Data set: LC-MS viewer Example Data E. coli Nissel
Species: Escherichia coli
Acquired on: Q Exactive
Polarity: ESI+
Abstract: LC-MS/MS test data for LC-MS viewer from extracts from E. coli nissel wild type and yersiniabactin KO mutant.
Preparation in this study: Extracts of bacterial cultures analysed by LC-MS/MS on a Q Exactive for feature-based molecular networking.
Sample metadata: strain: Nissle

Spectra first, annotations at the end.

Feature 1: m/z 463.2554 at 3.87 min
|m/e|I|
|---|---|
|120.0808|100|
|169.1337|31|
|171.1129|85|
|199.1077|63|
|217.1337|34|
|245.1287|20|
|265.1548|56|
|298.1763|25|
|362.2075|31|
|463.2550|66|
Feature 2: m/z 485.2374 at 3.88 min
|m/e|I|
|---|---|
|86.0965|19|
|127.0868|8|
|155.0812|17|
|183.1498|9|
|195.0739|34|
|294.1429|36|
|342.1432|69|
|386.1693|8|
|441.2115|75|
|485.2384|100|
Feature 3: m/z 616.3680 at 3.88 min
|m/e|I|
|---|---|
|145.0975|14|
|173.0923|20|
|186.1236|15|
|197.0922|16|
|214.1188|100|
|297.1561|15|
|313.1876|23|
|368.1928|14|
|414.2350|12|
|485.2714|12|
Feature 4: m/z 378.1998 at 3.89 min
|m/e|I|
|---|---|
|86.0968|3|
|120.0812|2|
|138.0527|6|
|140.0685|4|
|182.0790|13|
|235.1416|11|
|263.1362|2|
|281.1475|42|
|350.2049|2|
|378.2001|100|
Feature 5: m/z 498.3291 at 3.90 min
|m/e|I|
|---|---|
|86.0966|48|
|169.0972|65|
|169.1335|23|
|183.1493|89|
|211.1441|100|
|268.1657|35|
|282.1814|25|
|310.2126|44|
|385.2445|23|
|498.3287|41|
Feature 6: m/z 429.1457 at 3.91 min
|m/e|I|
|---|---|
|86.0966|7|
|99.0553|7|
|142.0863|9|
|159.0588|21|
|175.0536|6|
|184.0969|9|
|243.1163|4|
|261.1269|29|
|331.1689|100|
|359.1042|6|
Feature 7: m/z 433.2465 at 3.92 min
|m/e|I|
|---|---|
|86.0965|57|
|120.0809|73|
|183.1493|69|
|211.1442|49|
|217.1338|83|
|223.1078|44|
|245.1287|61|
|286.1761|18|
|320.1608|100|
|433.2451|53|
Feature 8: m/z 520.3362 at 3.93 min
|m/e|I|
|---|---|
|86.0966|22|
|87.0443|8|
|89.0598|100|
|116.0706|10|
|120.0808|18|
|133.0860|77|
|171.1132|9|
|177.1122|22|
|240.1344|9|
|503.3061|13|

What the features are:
1 (463.2554): Likely formula C23H34N4O6 ([M+H]+, ion C23H35N4O6+). Likely class: Polypeptides.
Peaks:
- m/z 463.2550 C23H35N4O6+ precursor
- m/z 362.2075 C19H28N3O4+
- m/z 298.1763 C14H24N3O4+
- m/z 265.1548 C14H21N2O3+
- m/z 245.1287 C14H17N2O2+
- m/z 217.1337 C13H17N2O+
- m/z 199.1077 C9H15N2O3+
- m/z 171.1129 C8H15N2O2+
- m/z 169.1337 C9H17N2O+
- m/z 120.0808 C8H10N+
Ranked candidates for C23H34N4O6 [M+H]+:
- CC(C)C(NC(=O)C1CCCN1C(=O)C(N)C(C)O)C(=O)NC(Cc1ccccc1)C(=O)O (in silico): 6%
- CC(C)C(NC(=O)C(Cc1ccccc1)NC(=O)C1CCCN1C(=O)C(N)C(C)O)C(=O)O (in silico): 5%
- something else: 89%
2 (485.2374): Likely formula C23H34N4O6 ([M+Na]+, ion C23H34N4NaO6+). Likely class: Polypeptides. Another ion of the same compound would help confirm this.
Peaks:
- m/z 485.2384 C23H34N4NaO6+ precursor
- m/z 294.1429 C12H21N3NaO4+
- m/z 195.0739 C7H12N2NaO3+
- m/z 183.1498 C10H19N2O+
- m/z 155.0812 C7H11N2O2+
- m/z 127.0868 C6H11N2O+
- m/z 86.0965 C5H12N+
3 (616.3680): Likely formula C27H49N7O9 ([M+H]+, ion C27H50N7O9+).
Peaks:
- m/z 485.2714 C21H37N6O7+
- m/z 414.2350 C18H32N5O6+
- m/z 313.1876 C14H25N4O4+
- m/z 297.1561 C13H21N4O4+
- m/z 214.1188 C9H16N3O3+
- m/z 197.0922 C9H13N2O3+
- m/z 186.1236 C8H16N3O2+
- m/z 173.0923 C7H13N2O3+
- m/z 145.0975 C6H13N2O2+
4 (378.1998): Likely formula C17H29N3O5 ([M+Na]+, ion C17H29N3NaO5+). Likely class: Carboxylic acids and derivatives.
Peaks:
- m/z 378.2001 C17H29N3NaO5+ precursor
- m/z 281.1475 C12H22N2NaO4+
- m/z 263.1362 C12H20N2NaO3+
- m/z 235.1416 C11H20N2NaO2+
- m/z 182.0790 C7H13NNaO3+
- m/z 140.0685 C5H11NNaO2+
- m/z 138.0527 C5H9NNaO2+
- m/z 86.0968 C5H12N+
5 (498.3291): Likely formula C24H43N5O6 ([M+H]+, ion C24H44N5O6+). Likely class: Polypeptides.
Peaks:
- m/z 498.3287 C24H44N5O6+ precursor
- m/z 385.2445 C18H33N4O5+
- m/z 310.2126 C16H28N3O3+
- m/z 282.1814 C14H24N3O3+
- m/z 268.1657 C13H22N3O3+
- m/z 211.1441 C11H19N2O2+
- m/z 183.1493 C10H19N2O+
- m/z 169.1335 C9H17N2O+
- m/z 169.0972 C8H13N2O2+
- m/z 86.0966 C5H12N+
6 (429.1457): Likely formula C15H29N2O8PS ([M+H]+, ion C15H30N2O8PS+). Likely class: Carboxylic acids and derivatives.
Peaks:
- m/z 359.1042 C11H24N2O7PS+
- m/z 331.1689 C15H27N2O4S+
- m/z 261.1269 C11H21N2O3S+
- m/z 243.1163 C11H19N2O2S+
- m/z 184.0969 C9H14NO3+
- m/z 159.0588 C6H11N2OS+
- m/z 142.0863 C7H12NO2+
- m/z 99.0553 C4H7N2O+
- m/z 86.0966 C5H12N+
Ranked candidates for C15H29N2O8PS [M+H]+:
- butanoyl-4'-phosphopantetheine, CCCC(=O)SCCNC(=O)CCNC(=O)C(O)C(C)(C)COP(=O)(O)O: 48%
- something else: 52%
7 (433.2465): Likely formula C22H32N4O5 ([M+H]+, ion C22H33N4O5+). Likely class: Polypeptides.
Peaks:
- m/z 433.2451 C22H33N4O5+ precursor
- m/z 320.1608 C16H22N3O4+
- m/z 286.1761 C13H24N3O4+
- m/z 245.1287 C14H17N2O2+
- m/z 223.1078 C11H15N2O3+
- m/z 217.1338 C13H17N2O+
- m/z 211.1442 C11H19N2O2+
- m/z 183.1493 C10H19N2O+
- m/z 120.0809 C8H10N+
- m/z 86.0965 C5H12N+
Ranked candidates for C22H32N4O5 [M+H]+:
- CCC(C)C(N)C(=O)N1CCCC1C(=O)NC(Cc1ccccc1)C(=O)NCC(=O)O (in silico): 13%
- CC(C)CC(N)C(=O)N1CCCC1C(=O)NC(Cc1ccccc1)C(=O)NCC(=O)O (in silico): 7%
- something else: 80%
8 (520.3362): Ion formula C22H50NO12+; adduct and structure open. Likely class: Organooxygen compounds.
Peaks:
- m/z 503.3061 C22H47O12+
- m/z 177.1122 C8H17O4+
- m/z 133.0860 C6H13O3+
- m/z 89.0598 C4H9O2+
- m/z 87.0443 C4H7O2+
